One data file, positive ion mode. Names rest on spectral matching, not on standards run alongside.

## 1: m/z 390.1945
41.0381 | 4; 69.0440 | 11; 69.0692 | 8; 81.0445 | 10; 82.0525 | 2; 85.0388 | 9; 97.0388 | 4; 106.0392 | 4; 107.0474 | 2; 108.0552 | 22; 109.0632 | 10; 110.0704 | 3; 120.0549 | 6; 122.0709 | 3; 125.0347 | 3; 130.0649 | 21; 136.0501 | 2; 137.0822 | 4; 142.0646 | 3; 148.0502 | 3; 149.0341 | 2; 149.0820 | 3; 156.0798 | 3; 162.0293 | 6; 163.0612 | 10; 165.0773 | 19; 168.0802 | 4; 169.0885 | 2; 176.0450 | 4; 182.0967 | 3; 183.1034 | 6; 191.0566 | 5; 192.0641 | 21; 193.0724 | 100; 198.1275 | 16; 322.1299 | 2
C22H23N5O2, seen as [M+H]+. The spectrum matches Roquefortine C, C=CC(C)(C)C12CC3C(=O)NC(=Cc4c[nH]cn4)C(=O)N3C1Nc1ccccc12 (MSI level 2). The spectrum does not separate it from C=CC(C)(C)C12Cc3c(O)nc(Cc4c[nH]cn4)c(=O)n3C1Nc1ccccc12. Belongs to Indoles and derivatives. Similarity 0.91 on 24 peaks. It comes off at 4.8 min.

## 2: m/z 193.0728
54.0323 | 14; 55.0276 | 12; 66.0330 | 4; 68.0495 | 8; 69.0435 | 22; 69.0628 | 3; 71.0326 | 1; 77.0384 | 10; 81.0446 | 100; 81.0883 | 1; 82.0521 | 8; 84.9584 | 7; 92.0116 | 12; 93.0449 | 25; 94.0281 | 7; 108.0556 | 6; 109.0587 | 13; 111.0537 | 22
Ion formula C8H9N4O2+; adduct and structure open. Possibly formed in the source. (p = 1.00). It comes off at 4.8 min.

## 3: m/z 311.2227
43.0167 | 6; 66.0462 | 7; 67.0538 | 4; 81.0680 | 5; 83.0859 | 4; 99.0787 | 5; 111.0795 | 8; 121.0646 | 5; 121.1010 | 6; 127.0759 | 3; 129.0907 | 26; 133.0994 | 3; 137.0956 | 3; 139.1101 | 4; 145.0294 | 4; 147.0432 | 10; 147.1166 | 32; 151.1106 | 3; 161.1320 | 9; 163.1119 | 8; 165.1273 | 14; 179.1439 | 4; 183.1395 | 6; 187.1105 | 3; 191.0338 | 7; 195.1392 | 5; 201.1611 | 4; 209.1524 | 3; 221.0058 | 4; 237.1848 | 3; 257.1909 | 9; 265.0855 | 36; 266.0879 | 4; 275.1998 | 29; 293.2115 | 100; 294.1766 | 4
Ion formula C18H31O4+; adduct and structure open. (p = 0.99). It comes off at 4.9 min.
Structure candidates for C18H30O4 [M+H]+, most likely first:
- CC12CCCC(O1)C(CC=CCCCCCCCC(=O)O)O2 (0.06)
- other (0.94)

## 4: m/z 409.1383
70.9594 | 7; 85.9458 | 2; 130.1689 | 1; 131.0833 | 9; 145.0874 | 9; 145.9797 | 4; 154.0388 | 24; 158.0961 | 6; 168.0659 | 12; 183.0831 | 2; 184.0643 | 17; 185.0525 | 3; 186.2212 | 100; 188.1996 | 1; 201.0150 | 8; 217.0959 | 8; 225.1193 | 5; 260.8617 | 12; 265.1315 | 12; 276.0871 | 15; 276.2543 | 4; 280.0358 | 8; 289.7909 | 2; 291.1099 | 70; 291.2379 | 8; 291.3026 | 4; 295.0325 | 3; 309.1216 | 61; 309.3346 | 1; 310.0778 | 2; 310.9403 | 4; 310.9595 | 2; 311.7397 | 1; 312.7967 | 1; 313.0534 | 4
Unknown. It comes off at 4.8 min.

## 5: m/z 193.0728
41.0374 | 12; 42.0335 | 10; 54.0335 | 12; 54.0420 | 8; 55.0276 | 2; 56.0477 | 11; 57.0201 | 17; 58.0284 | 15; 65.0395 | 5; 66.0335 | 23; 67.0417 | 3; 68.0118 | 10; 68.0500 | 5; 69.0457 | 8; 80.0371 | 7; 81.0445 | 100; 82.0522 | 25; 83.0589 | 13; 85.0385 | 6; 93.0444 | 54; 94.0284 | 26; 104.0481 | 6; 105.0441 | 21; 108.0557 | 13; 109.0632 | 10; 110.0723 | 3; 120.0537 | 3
Ion formula C8H9N4O2+; adduct and structure open. Possibly formed in the source. (p = 1.00). It comes off at 4.8 min.

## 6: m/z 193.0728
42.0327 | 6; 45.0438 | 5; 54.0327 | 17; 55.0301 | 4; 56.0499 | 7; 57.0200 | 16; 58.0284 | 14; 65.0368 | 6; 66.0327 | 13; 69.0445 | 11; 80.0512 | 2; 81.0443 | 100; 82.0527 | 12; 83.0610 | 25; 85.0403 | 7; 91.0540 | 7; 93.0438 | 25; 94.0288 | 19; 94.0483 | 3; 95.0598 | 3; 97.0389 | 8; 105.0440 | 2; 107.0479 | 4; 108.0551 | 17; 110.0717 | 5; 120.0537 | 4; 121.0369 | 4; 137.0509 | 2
Ion formula C8H9N4O2+; adduct and structure open. Possibly formed in the source. (p = 1.00). It comes off at 4.8 min.

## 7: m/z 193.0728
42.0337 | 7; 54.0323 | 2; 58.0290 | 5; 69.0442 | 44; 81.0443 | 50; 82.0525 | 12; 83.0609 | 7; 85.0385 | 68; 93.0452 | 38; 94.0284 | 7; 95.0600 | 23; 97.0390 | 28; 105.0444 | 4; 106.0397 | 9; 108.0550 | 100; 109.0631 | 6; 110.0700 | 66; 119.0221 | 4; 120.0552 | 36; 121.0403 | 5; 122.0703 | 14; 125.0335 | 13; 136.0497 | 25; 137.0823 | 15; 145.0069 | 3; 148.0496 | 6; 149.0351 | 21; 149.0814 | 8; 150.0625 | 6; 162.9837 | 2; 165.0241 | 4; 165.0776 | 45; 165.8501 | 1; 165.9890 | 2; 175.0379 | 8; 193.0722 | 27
Ion formula C8H9N4O2+; adduct and structure open. Possibly formed in the source. (p = 1.00). It comes off at 4.8 min.

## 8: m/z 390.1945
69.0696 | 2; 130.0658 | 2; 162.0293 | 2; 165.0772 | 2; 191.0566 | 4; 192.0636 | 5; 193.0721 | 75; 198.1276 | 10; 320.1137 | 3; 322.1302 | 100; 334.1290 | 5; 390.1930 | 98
Neutral formula C22H23N5O2 ([M+H]+); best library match Roquefortine C, SMILES C=CC(C)(C)C12CC3C(=O)NC(=Cc4c[nH]cn4)C(=O)N3C1Nc1ccccc12. (Organoheterocyclic compounds / Indoles and derivatives). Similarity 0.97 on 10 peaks. It comes off at 4.9 min.

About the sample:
Listed for the study as a whole: Aspergillus parvulus, Aspergillus christenseniae, Talaromyces islandicus, Penicillium cf. griseofulvum
Acquired on: 6545 Q-TOF LC/MS
Data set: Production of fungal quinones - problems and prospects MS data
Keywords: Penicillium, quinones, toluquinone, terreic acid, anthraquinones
